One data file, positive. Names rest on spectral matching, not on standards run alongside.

{"Id": "S1", "PrecMz": 201.1595, "ChargeState": "1+", "peakList": [[72.0446, 53, "C3H6NO+ (C7H15NO lost)"], [72.0811, 80, "C4H10N+ (C6H11NO2 lost)"], [86.0602, 44, "C4H8NO+ (C6H13NO lost)"], [86.0965, 642, "C5H12N+ (C5H9NO2 lost)"], [114.0914, 64, "C6H12NO+ (C4H9NO lost)"], [116.9746, 63], [128.1069, 791, "C7H14NO+ (C3H7NO lost)"], [131.1177, 57, "C6H15N2O+ (C4H6O lost)"], [132.9694, 207], [139.0386, 54], [141.1105, 58], [142.1227, 269, "C8H16NO+ (C2H5NO lost)"], [145.1335, 999, "C7H17N2O+ (C3H4O lost)"], [150.9800, 100], [159.1493, 250, "C8H19N2O+ (C2H2O lost)"], [160.9644, 72], [178.9746, 70], [201.1597, 239, "precursor"]]}
Assignment: C10H20N2O2, [M+H]+: CCC(=O)NCCCCCNC(C)=O or an isomer (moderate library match). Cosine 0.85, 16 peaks. RT = 1.2 min

{"Id": "S2", "PrecMz": 370.1488, "ChargeState": "1+", "peakList": [[60.0812, 54, "C3H10N+"], [85.0286, 64, "C4H5O2+"], [87.0442, 40, "C4H7O2+"], [103.0390, 294, "C4H7O3+"], [103.0754, 58, "C5H11O2+"], [121.0647, 710, "C8H9O+"], [122.0682, 36], [131.0337, 32], [138.0914, 425, "C8H12NO+"], [141.0184, 71, "C6H5O4+"], [163.0966, 33], [194.0807, 59, "C10H12NO3+ (C7H12O5 lost)"], [194.1176, 999, "C11H16NO2+ (C6H8O6 lost)"], [195.0630, 37], [195.1146, 57], [198.0549, 145, "C12H8NO2+ (C5H16O6 lost)"], [216.0660, 34], [265.1270, 45, "C11H21O7+ (C6H3NO lost)"]]}
Assignment: C17H24NO8+; most likely C17H23NO8 as [M+H]+. No structure assigned. Class: Organooxygen compounds. RT = 1.2 min.
Structure candidates for C17H23NO8 [M+H]+, most likely first: CCC(=O)NCCc1ccc(OC2OC(C(=O)O)C(O)C(O)C2O)cc1 (in silico), p=22%; something else, p=78%

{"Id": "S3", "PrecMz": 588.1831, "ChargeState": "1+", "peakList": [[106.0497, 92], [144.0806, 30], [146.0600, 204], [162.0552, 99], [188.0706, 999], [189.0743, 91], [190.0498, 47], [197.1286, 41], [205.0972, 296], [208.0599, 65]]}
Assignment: Unknown. RT = 1.2 min

{"Id": "S4", "PrecMz": 246.2171, "ChargeState": "1+", "peakList": [[61.0400, 62], [84.0445, 46, "C4H6NO+ (C8H22N2O lost)"], [86.0965, 360, "C5H12N+ (C7H16N2O2 lost)"], [91.0542, 54, "C7H7+ (C5H21N3O2 lost)"], [128.1069, 313, "C7H14NO+ (C5H14N2O lost)"], [136.0755, 47], [142.1226, 155, "C8H16NO+ (C4H12N2O lost)"], [145.1335, 512, "C7H17N2O+ (C5H11NO lost)"], [146.0600, 178], [159.1492, 141, "C8H19N2O+ (C4H9NO lost)"], [163.0026, 77], [164.0703, 50], [183.1490, 51, "C10H19N2O+ (C2H9NO lost)"], [188.0706, 504], [189.0742, 60], [201.1597, 999, "C10H21N2O2+ (C2H7N lost)"], [202.1634, 49], [205.0971, 44]]}
Assignment: C12H28N3O2+; most likely C12H24N2O2 as [M+NH4]+. No structure assigned. Class: Carboxylic acids and derivatives. RT = 1.2 min.
Structure candidates for C12H24N2O2 [M+NH4]+, most likely first: N-[5-(propanoylamino)pentyl]butanamide, CCCC(=O)NCCCCCNC(=O)CC, p=11%; CCCCC(=O)NCCCCCNC(C)=O (in silico), p=4%; something else, p=85%

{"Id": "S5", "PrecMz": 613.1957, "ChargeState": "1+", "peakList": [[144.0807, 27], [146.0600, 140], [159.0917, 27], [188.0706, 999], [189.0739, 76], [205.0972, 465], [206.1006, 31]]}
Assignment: Unassigned. RT = 1.2 min

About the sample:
Organism or sample type: Homo sapiens
Mass spectrometer: Q Exactive
Study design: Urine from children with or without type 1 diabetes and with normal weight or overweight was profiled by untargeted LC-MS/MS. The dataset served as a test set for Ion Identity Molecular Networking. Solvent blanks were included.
Clinical group: no diabetes, overweight
Method: C18 RP-UHPLC, positive mode, Q Exactive
Material: urine
Project: IIN - Seed Urine Data
Tags: Urine, Diabetes, Human
